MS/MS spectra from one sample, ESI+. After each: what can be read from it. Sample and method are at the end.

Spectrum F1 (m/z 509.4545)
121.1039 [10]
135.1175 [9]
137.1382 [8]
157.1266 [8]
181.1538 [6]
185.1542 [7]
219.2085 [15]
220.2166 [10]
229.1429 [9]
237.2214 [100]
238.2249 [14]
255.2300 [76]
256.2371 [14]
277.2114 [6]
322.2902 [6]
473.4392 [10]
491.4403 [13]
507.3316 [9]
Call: Composition C32H61O4+; not identified further. Estimated probability 1.00. Eluted at 429 s.

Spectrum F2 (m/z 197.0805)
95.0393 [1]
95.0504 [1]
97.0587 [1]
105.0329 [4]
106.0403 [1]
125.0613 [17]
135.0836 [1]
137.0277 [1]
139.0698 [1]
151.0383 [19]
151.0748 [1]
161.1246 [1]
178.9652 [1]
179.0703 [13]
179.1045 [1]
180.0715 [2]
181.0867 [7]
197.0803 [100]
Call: Likely formula C10H12O4 ([M+H]+, ion C10H13O4+). Estimated probability 0.93. Eluted at 134 s.
Ranked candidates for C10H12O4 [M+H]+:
  beta-Hydroxypropiovanillone, COc1cc(C(=O)CCO)ccc1O, p=0.34
  Ethyl vanillate, CCOC(=O)c1ccc(O)c(OC)c1, p=0.07
  2,4'-dihydroxy-3'-methoxypropiophenone, COc1cc(C(=O)C(C)O)ccc1O, p=0.03
  not listed, p=0.56

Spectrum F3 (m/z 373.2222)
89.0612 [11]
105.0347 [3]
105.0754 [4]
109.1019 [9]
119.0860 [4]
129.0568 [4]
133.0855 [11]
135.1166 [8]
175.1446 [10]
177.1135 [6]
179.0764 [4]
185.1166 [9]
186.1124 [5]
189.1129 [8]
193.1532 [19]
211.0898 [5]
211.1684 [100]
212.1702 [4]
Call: Likely formula C19H32O7 ([M+H]+, ion C19H33O7+). Likely class: Fatty Acyls. Estimated probability 0.91. Eluted at 187 s.

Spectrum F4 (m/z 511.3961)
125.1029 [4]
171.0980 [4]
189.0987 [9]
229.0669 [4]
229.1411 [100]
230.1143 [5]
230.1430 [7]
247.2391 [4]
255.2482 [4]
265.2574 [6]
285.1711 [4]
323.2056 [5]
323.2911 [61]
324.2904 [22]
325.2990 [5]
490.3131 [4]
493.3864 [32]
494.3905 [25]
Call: Likely formula C30H54O6 ([M+H]+, ion C30H55O6+). Estimated probability 0.94. Eluted at 508 s.
Ranked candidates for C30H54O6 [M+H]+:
  CCCCCCCCC=CCCCCCCCC(=O)OCC(C)OC(=O)CCCCCCCC(=O)O (in silico), p=0.05
  CCCCCCCCC=CCCCCCCCC(=O)OCCCOC(=O)CCCCCCCC(=O)O (in silico), p=0.05
  CCCCCCCCC=CCCCCCCCC(=O)OC(C)COC(=O)CCCCCCCC(=O)O (in silico), p=0.04
  not listed, p=0.86

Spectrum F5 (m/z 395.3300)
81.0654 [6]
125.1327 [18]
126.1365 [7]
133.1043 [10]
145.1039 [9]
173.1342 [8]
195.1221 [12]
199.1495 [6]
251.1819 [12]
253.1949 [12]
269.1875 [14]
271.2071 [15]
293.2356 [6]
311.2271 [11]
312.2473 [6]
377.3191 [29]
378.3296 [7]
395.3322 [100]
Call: Best ion formula, uncertain: C28H43O+. Estimated probability 0.84. Eluted at 421 s.

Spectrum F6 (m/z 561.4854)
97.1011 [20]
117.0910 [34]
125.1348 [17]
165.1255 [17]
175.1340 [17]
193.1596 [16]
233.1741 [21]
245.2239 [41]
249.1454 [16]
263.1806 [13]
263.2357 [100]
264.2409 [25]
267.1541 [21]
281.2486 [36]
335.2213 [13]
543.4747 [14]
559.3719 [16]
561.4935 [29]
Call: Composition C36H65O4+; not identified further. Estimated probability 0.95. Eluted at 439 s.

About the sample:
Organism or sample type: Homo sapiens
Instrument: maXis
Extract: 80% methanol
Treatment: decomposition of donor body outdoors
Material: skin swab
Method: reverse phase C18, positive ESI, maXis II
Clinical group: deceased
Dataset: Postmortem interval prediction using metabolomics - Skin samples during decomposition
